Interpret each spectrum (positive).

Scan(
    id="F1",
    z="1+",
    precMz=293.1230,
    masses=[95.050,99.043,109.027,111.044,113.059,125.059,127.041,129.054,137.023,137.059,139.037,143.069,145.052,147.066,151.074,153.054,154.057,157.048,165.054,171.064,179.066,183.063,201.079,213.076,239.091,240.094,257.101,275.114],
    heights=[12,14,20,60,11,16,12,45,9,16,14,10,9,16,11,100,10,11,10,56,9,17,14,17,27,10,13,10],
    ann=["C6H7O+","","C6H5O2+","C6H7O2+","C6H9O2+","C7H9O2+","","C6H9O3+","C7H5O3+","C8H9O2+","","","","C6H11O4+","C9H11O2+","C8H9O3+","","C7H9O4+","C9H9O3+","C8H11O4+","","","","C10H13O5+","C12H15O5+","","C12H17O6+","C12H19O7+"]
)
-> Composition C12H21O8+; not identified further. tR 207 s.

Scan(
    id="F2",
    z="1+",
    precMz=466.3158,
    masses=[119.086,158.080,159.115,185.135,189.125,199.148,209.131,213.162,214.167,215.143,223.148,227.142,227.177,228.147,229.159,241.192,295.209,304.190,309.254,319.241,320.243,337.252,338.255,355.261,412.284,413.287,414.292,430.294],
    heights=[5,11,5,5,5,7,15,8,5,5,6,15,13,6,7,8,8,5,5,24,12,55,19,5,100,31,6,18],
    ann=["","","","","","C15H19+","C16H17+","","","","C17H19+","C16H19O+","C17H23+","","C16H21O+","","C14H31O6+","","","C24H31+","","C24H33O+","","","C26H38NO3+","","","C26H40NO4+"]
)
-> Level 3: C26H43NO6 | [M+H]+ | glycocholic acid or isomer | CC(CCC(=O)NCC(=O)O)C1CCC2C3C(O)CC4CC(O)CCC4(C)C3CC(O)C12C Ambiguous: glycohyocholic acid (CC(CCC(=O)NCC(=O)O)C1CCC2C3C(O)C(O)C4CC(O)CCC4(C)C3CCC12C) fits too. Compound class: Lipids and lipid-like molecules / Steroids and steroid derivatives. tR 249 s.

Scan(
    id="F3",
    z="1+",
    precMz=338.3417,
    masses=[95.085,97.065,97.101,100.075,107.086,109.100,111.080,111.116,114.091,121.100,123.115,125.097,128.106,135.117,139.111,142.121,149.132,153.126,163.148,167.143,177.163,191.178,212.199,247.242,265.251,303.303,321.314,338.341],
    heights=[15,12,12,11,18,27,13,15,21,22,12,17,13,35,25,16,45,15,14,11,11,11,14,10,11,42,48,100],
    ann=["C7H11+","C6H9O+","C7H13+","C5H10NO+","C8H11+","C8H13+","C7H11O+","C8H15+","C6H12NO+","","","C8H13O+","C7H14NO+","C10H15+","C9H15O+","C8H16NO+","C11H17+","C10H17O+","C12H19+","C11H19O+","C13H21+","","","","C18H33O+","C22H39+","C22H41O+","C22H44NO+ (precursor)"]
)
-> Lipid FA 22:1 amide (C22H43NO, [M+H]+); chains and positions are not fixed. tR 513 s.

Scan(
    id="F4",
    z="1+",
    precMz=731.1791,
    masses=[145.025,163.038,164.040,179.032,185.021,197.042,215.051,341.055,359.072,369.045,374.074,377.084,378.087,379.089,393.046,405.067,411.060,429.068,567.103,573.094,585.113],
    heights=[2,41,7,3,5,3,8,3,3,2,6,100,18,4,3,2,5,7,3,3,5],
    ann=["","C9H7O3+","","","C9H6NaO3+","","C7H12NaO6+","","","","","","","","","","C10H19O17+","C17H17O13+","","","C24H25O17+"]
)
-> Composition C32H36NaO18+; not identified further. Likely class: Organooxygen compounds. tR 126 s.

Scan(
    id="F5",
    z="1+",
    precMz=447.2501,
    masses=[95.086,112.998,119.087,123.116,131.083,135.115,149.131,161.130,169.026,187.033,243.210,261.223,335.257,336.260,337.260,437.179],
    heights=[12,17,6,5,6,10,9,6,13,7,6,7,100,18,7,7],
    ann=["C7H11+","CH6O4P+","C9H11+","C9H15+","","","","","C4H10O5P+","","C18H27+","C18H29O+","C21H35O3+","","",""]
)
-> C22H40O7P+; most likely C22H39O7P as [M+H]+. No structure assigned. Likely class: Glycerophospholipids. tR 348 s.
Candidates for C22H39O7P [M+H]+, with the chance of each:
  CCC=CCC=CCC=CCCCCCCCC(=O)OCC(O)COP(=O)(O)OC (in silico): 20%
  CCC=CCC=CCC=CCCCCCCCC(=O)OC(CO)COP(=O)(O)OC (in silico): 3%
  none of these: 77%

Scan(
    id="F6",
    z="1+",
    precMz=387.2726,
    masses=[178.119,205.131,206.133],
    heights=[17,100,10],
    ann=["C9H17NNaO+","C10H18N2NaO+",""]
)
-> Composition C20H36N4NaO2+; not identified further. tR 187 s.

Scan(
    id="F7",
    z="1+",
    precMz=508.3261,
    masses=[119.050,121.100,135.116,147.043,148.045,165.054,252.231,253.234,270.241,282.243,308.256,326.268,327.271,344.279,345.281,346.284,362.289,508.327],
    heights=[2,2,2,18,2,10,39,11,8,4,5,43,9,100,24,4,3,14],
    ann=["","","","C9H7O2+","","C9H9O3+","C16H30NO+","","C16H32NO2+","C17H32NO2+","C19H34NO2+","C19H36NO3+","","C19H38NO4+","","","","C28H46NO7+ (precursor)"]
)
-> Tentative composition C28H46NO7+. tR 244 s.

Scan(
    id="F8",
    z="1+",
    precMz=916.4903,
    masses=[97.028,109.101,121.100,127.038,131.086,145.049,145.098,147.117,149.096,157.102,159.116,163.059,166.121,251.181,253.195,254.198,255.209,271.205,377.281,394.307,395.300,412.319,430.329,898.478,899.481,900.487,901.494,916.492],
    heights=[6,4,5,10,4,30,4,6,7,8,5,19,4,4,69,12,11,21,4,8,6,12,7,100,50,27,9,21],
    ann=["C5H5O2+","","C9H13+","C6H7O3+","","C6H9O4+","","C11H15+","C10H13O+","C12H13+","C12H15+","","","","C19H25+","","C19H27+","C19H27O+","","","C20H43O7+","C27H42NO2+","","C45H72NO17+","","","","C45H74NO18+ (precursor)"]
)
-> C45H74NO18+; most likely C45H73NO18 as [M+H]+. No structure assigned. Likely class: Steroids and steroid derivatives. tR 169 s.
Candidates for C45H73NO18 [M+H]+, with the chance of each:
  CC1CNC2(OC3CC4C5CC=C6CC(OC7OC(CO)C(OC8OC(CO)C(O)C(O)C8OC8OC(CO)C(O)C(O)C8O)C(O)C7O)CCC6(C)C5CCC4(C)C3C2C)C(O)C1 (in silico): 11%
  CC1CNC2(OC3CC4C5CC=C6CC(OC7OC(CO)C(O)C(OC8OC(CO)C(O)C(O)C8O)C7OC7OC(CO)C(O)C(O)C7O)CCC6(C)C5CCC4(C)C3C2C)C(O)C1 (in silico): 8%
  none of these: 81%

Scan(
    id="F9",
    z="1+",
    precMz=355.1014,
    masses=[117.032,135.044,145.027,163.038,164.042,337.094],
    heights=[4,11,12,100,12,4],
    ann=["","C8H7O2+","C9H5O2+","C9H7O3+","",""]
)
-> Chlorogenic Acid, C16H18O9, [M+H]+, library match (level 2). SMILES O=C(C=Cc1ccc(O)c(O)c1)OC1CC(O)(C(=O)O)CC(O)C1O The spectrum does not separate it from Cryptochlorogenic acid (O=C(C=Cc1ccc(O)c(O)c1)OC1C(O)CC(O)(C(=O)O)CC1O). (Organic oxygen compounds / Organooxygen compounds). tR 120 s.

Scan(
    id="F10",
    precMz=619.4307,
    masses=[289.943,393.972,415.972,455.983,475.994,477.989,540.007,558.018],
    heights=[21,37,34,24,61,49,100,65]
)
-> Unassigned. tR 415 s.

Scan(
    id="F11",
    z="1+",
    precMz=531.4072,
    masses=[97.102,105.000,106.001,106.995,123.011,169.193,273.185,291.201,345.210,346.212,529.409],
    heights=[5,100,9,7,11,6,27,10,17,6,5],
    ann=["C7H13+","C3H5O2S+","","","C3H7O3S+","","C18H25O2+","C15H31O3S+","C18H33O4S+","",""]
)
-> Level 3: C30H58O5S | [M+H]+ | CCCCCCCCCCCCOC(=O)CCSCCC(=O)OCCCCCCC(O)CCCCC or isomer Chain isomers are possible. Class: Organic acids and derivatives > Carboxylic acids and derivatives. tR 560 s.

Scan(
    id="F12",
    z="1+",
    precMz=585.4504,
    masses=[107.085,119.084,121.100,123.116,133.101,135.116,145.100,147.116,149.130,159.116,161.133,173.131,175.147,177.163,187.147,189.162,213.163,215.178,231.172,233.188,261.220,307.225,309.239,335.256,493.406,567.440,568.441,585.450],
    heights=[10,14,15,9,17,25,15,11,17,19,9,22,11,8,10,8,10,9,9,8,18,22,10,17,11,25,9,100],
    ann=["C8H11+","C9H11+","C9H13+","C9H15+","C10H13+","C10H15+","C11H13+","C11H15+","","C12H15+","C12H17+","C13H17+","C13H19+","C13H21+","C14H19+","C14H21+","C16H21+","C16H23+","","C16H25O+","C18H29O+","C19H31O3+","","C21H35O3+","C34H53O2+","C37H59O4+","","C37H61O5+ (precursor)"]
)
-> Tentative composition C37H61O5+. tR 506 s.

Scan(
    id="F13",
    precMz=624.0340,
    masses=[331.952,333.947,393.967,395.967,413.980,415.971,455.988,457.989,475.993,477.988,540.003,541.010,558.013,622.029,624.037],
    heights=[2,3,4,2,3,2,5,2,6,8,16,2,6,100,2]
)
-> No annotation. tR 228 s.

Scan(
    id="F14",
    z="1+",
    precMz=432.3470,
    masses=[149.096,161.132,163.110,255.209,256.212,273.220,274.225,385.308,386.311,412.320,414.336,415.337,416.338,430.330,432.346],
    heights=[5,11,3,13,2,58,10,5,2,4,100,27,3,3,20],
    ann=["","C12H17+","","C19H27+","","C19H29O+","","","","","C27H44NO2+","","","","C27H46NO3+ (precursor)"]
)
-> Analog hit: 22,26-Imino-5alpha-cholestan-3beta,16beta-diol | CC1CCC(C(C)C2C(O)CC3C4CCC5CC(O)CCC5(C)C4CCC32C)NC1 | [M+H]+ | delta +13.9793 | +O -H2. Ion C27H46NO3+, neutral C27H45NO3. Most simply CH2 oxidized to a carbonyl, position undetermined. The formula is firmer than the structure. tR 173 s.

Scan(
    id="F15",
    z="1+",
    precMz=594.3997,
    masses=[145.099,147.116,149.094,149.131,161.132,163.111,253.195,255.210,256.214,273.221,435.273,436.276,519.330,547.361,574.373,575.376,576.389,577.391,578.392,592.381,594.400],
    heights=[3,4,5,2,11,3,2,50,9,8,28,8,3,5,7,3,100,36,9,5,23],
    ann=["","","","","C12H17+","","","C19H27+","","C19H29O+","C25H39O6+","","","C32H51O7+","","","C33H54NO7+","","","","C33H56NO8+ (precursor)"]
)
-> C33H56NO8+; most likely C33H55NO8 as [M+H]+. No structure assigned. Likely class: Steroids and steroid derivatives. tR 174 s.
Candidates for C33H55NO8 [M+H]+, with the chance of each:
  CC1CNC2(OC3CC4C5CCC6CC(OC7OC(CO)C(O)C(O)C7O)CCC6(C)C5CCC4(C)C3C2C)C(O)C1 (in silico): 18%
  none of these: 82%

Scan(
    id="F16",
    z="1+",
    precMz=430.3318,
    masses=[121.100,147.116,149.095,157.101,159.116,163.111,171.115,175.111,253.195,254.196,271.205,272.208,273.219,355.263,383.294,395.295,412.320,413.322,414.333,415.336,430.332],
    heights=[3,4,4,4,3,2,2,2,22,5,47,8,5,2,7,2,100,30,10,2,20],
    ann=["","","C10H13O+","","","","","","C19H25+","","C19H27O+","","C19H29O+","","C26H39O2+","","C27H42NO2+","","","","C27H44NO3+ (precursor)"]
)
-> Composition C27H44NO3+; not identified further. Likely class: Steroids and steroid derivatives. tR 169 s.

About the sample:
Organism: Solanum umbelliferum
Acquired on: maXis
Study design: Untargeted LC-MS/MS metabolomics of dissected aerial tissues (leaf, stem, flower, fruit, petiole) of tomato, pepper and Bluewitch nightshade plants, to map metabolite distribution across plant parts for 3D imaging. Tissue types are compared within each species.
Sample: material: stem; method: maXis QTOF, C18, positive mode
Study: 3D Nightshade MaXis
